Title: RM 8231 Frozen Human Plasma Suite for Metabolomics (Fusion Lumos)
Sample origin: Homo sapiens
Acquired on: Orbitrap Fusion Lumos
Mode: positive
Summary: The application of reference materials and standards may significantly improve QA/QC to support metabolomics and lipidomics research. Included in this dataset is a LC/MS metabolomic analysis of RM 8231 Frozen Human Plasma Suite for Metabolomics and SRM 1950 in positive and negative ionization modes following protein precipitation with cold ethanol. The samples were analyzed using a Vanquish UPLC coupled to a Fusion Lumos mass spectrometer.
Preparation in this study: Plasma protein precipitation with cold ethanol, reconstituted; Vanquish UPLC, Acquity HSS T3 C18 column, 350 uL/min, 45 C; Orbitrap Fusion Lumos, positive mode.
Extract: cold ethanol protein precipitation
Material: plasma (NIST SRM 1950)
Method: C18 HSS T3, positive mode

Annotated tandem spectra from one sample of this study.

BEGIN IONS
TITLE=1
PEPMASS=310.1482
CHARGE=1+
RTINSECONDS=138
70.0281 15 C3H4NO+
74.0230 100 C2H4NO2+
84.0439 7 C4H6NO+
85.0277 9 C4H5O2+
116.0334 46 C4H6NO3+ loss of C8H18O5
127.0382 6 C6H7O3+ loss of C6H17NO5
130.0854 24 C6H12NO2+ loss of C6H12O6
145.0469 7
148.0958 35 C6H14NO3+ loss of C6H10O5
190.1059 16 C8H16NO4+ loss of C4H8O4
269.2690 6
END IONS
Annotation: Composition C12H24NO8+; not identified further. (p = 1.00)

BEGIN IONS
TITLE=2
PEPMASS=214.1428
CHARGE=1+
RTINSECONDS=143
55.9340 4
56.9644 2
67.0536 3
82.0644 70 C5H8N+ loss of C6H12O3
83.0723 3
84.0798 3
91.0535 5 C7H7+ loss of C4H13NO3
93.0691 4
96.0799 4 C6H10N+ loss of C5H10O3
100.0749 5 C5H10NO+ loss of C6H10O2
108.0798 6 C7H10N+ loss of C4H10O3
119.0481 4 C8H7O+ loss of C3H13NO2
122.0956 3
124.1111 2
150.0902 8 C9H12NO+ loss of C2H8O2
168.1010 15 C9H14NO2+ loss of C2H6O
169.9317 4
170.1164 2
196.1320 100 C11H18NO2+ loss of H2O
214.1426 82 precursor
END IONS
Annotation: Likely formula C11H19NO3 ([M+H]+, ion C11H20NO3+). (p = 0.99).
Chance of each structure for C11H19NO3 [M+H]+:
  Ecgonine ethyl ester, CCOC(=O)C1C(O)CC2CCC1N2C 0.30
  CCOC(=O)C1CC2CC(O)CC1N2C (in silico) 0.05
  C=CC(C(=O)OCC)C1CC(O)CN1C (in silico) 0.05
  CCOC(=O)C1CC2CC(CC1O)N2C (in silico) 0.03
  none of these 0.57

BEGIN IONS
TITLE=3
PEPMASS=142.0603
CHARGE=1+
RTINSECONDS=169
54.0333 6 C3H4N+ loss of C2H4N2O2
55.0175 5 C3H3O+ loss of C2H5N3O
55.0538 11 C4H7+ loss of CHN3O2
56.0491 13 C3H6N+ loss of C2H2N2O2
56.9419 10
56.9643 7
57.0442 7 C2H5N2+ loss of C3H3NO2
62.0720 4
68.0125 12 C3H2NO+ loss of C2H6N2O
68.0488 27 C4H6N+ loss of CH2N2O2
69.0329 6 C4H5O+ loss of CH3N3O
70.0645 77 C4H8N+ loss of CN2O2
72.0436 6 C3H6NO+ loss of C2H2N2O
82.0280 100 C4H4NO+ loss of CH4N2O
82.0645 4
84.0799 9
87.9545 5
96.0440 10
96.0799 48
99.0545 23 C4H7N2O+ loss of HNCO
114.0903 17
142.0602 51 precursor
END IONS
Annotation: Likely formula C5H7N3O2 ([M+H]+, ion C5H8N3O2+). (p = 0.97).
Chance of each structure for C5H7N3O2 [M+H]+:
  6-Amino-1-methyluracil, Cn1c(N)cc(=O)[nH]c1=O 0.18
  none of these 0.82
